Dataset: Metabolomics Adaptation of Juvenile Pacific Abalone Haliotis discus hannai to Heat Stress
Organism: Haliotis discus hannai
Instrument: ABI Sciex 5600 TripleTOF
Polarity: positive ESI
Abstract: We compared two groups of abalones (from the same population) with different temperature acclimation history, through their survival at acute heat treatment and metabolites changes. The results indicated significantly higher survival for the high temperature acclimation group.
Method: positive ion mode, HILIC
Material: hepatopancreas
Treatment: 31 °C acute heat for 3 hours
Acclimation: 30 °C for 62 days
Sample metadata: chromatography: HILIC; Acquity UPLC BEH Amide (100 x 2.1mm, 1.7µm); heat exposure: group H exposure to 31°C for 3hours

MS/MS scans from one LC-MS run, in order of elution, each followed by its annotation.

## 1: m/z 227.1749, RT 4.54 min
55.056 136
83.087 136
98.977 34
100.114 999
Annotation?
Ion formula C12H23N2O2+; adduct and structure open.
Possible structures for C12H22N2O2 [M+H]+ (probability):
1,8-diazacyclotetradecane-2,7-dione, O=C1CCCCC(=O)NCCCCCCN1 (33%)
not listed (67%)
Peaks:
100.114 = C6H14N+
83.087 = C6H11+

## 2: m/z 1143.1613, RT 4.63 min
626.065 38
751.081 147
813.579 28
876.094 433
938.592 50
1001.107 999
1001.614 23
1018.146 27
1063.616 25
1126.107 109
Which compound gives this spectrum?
No annotation.

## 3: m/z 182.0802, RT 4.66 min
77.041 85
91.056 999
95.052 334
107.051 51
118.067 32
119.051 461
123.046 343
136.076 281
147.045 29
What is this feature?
Neutral formula C9H11NO3 ([M+H]+); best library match Tyrosine, SMILES NC(Cc1ccc(O)cc1)C(=O)O. Class: Organic acids and derivatives / Carboxylic acids and derivatives.
Peaks:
136.076 = C8H10NO+ tyrosine immonium
123.046 = C7H7O2+
119.051 = C8H7O+
107.051 = C7H7O+ hydroxybenzyl
91.056 = C7H7+ benzyl/tropylium

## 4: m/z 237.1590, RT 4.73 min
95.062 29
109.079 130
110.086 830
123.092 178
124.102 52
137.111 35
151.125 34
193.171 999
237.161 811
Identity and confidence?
Ion formula C13H21N2O2+; adduct and structure open.
Peaks:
237.161 = C13H21N2O2+ precursor
193.171 = C12H21N2+
123.092 = C7H11N2+

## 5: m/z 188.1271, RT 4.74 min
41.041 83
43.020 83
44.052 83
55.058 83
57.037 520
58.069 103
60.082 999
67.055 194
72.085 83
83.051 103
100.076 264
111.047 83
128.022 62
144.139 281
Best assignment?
Ion formula C9H18NO3+; adduct and structure open.
Peaks:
144.139 = C8H18NO+
100.076 = C5H10NO+
83.051 = C5H7O+
67.055 = C5H7+
60.082 = C3H10N+
43.020 = C2H3O+

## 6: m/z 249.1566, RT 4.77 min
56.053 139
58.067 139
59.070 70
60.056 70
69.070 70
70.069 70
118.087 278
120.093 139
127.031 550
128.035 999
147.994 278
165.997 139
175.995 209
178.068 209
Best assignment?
Ion formula C12H22N2NaO2+; adduct and structure open. This ion alone may not settle the call.
Peaks:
118.087 = C5H12NO2+
69.070 = C5H9+
58.067 = C3H8N+

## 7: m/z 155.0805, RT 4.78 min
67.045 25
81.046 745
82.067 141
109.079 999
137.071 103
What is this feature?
[M+H]+ of 3-(1H-imidazol-4-yl)-2-methylpropanoic acid (C7H10N2O2); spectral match. c1ncc(CC(C)C(=O)O)[nH]1. Belongs to Azoles.
Peaks:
137.071 = C7H9N2O+
82.067 = C5H8N+
81.046 = C4H5N2+

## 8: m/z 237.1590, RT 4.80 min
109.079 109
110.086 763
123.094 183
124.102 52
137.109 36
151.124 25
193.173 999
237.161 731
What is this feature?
Ion formula C13H21N2O2+; adduct and structure open.
Peaks:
237.161 = C13H21N2O2+ precursor
193.173 = C12H21N2+
123.094 = C7H11N2+

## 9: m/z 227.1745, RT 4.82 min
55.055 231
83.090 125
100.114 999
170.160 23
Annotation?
Ion formula C12H23N2O2+; adduct and structure open.
Peaks:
100.114 = C6H14N+
55.055 = C4H7+

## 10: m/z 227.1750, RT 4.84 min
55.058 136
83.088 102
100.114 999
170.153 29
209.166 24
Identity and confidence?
Ion formula C12H23N2O2+; adduct and structure open.
Possible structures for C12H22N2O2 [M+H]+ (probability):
1,8-diazacyclotetradecane-2,7-dione, O=C1CCCCC(=O)NCCCCCCN1 (33%)
not listed (67%)
Peaks:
100.114 = C6H14N+

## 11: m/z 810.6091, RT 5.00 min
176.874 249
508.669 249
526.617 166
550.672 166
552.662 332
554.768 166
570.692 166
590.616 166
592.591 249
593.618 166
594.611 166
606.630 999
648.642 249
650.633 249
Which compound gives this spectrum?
No annotation.

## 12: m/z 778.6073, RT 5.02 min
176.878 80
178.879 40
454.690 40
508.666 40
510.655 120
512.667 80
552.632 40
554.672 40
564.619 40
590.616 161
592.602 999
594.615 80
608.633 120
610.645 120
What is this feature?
No confident match or formula.

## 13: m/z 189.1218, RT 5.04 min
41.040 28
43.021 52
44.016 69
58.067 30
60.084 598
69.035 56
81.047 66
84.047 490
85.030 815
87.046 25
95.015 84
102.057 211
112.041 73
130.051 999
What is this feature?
Ion formula C8H17N2O3+; adduct and structure open.
Possible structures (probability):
DIBOA tetrahexose, C[N+](C)(C)C(CCC(N)=O)C(=O)[O-] as [M]+ (30%)
C[N+](C)(C)CC(CC(N)=O)C(=O)O as [M]+ (in silico) (4%)
not listed (66%)
Peaks:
130.051 = C5H8NO3+
112.041 = C5H6NO2+
102.057 = C4H8NO2+
85.030 = C4H5O2+
81.047 = C4H5N2+
69.035 = C4H5O+

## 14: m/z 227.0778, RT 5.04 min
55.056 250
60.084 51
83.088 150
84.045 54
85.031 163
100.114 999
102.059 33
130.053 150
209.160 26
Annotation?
Ion formula C8H16KN2O3+; adduct and structure open. This ion alone may not settle the call.
Peaks:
100.114 = C6H14N+
84.045 = C4H6NO+

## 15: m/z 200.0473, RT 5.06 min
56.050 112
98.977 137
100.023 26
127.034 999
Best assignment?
C7H10N3O2S+; most likely C7H9N3O2S as [M+H]+. No structure assigned.
Possible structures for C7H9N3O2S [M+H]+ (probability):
Nc1nc2c(s1)CNC(C(=O)O)C2 (44%)
not listed (56%)
Peaks:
127.034 = C5H7N2S+
56.050 = C3H6N+

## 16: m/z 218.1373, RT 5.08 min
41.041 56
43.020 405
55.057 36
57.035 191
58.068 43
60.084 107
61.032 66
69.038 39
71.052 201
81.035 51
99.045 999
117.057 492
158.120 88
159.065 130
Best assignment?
Ion formula C10H20NO4+; adduct and structure open.
Peaks:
159.065 = C7H11O4+
158.120 = C8H16NO2+
117.057 = C5H9O3+
99.045 = C5H7O2+
81.035 = C5H5O+
57.035 = C3H5O+
43.020 = C2H3O+

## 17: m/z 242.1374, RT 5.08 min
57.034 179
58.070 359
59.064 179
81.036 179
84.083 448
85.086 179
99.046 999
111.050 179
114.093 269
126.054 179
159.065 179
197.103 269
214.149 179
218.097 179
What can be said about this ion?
Ion formula C12H20NO4+; adduct and structure open. This ion alone may not settle the call.
Peaks:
159.065 = C7H11O4+
114.093 = C6H12NO+
99.046 = C5H7O2+
84.083 = C5H10N+
57.034 = C3H5O+

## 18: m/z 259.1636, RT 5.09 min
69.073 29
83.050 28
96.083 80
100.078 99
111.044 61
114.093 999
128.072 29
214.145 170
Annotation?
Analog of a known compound (CCCC(=O)NCCCCCC(=O)O); mass difference +57.0215, +C2H3NO. So [M+H]+ of C12H22N2O4. The link is tentative.
Peaks:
128.072 = C6H10NO2+
114.093 = C6H12NO+
100.078 = C5H10NO+
96.083 = C6H10N+

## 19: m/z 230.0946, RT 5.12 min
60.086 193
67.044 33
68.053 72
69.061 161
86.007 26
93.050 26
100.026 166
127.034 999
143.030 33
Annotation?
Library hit: Ergothioneine; C9H15N3O2S; [M+H]+; C[N+](C)(C)C(Cc1c[nH]c(=S)[nH]1)C(=O)[O-]. Compound class: Organic acids and derivatives / Carboxylic acids and derivatives.
Peaks:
143.030 = C5H7N2OS+
127.034 = C5H7N2S+
86.007 = C3H4NS+

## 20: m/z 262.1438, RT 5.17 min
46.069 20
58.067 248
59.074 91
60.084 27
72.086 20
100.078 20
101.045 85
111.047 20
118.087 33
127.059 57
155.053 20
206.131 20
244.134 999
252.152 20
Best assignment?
Tentative composition C15H20NO3+.
Peaks:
244.134 = C15H18NO2+
58.067 = C3H8N+
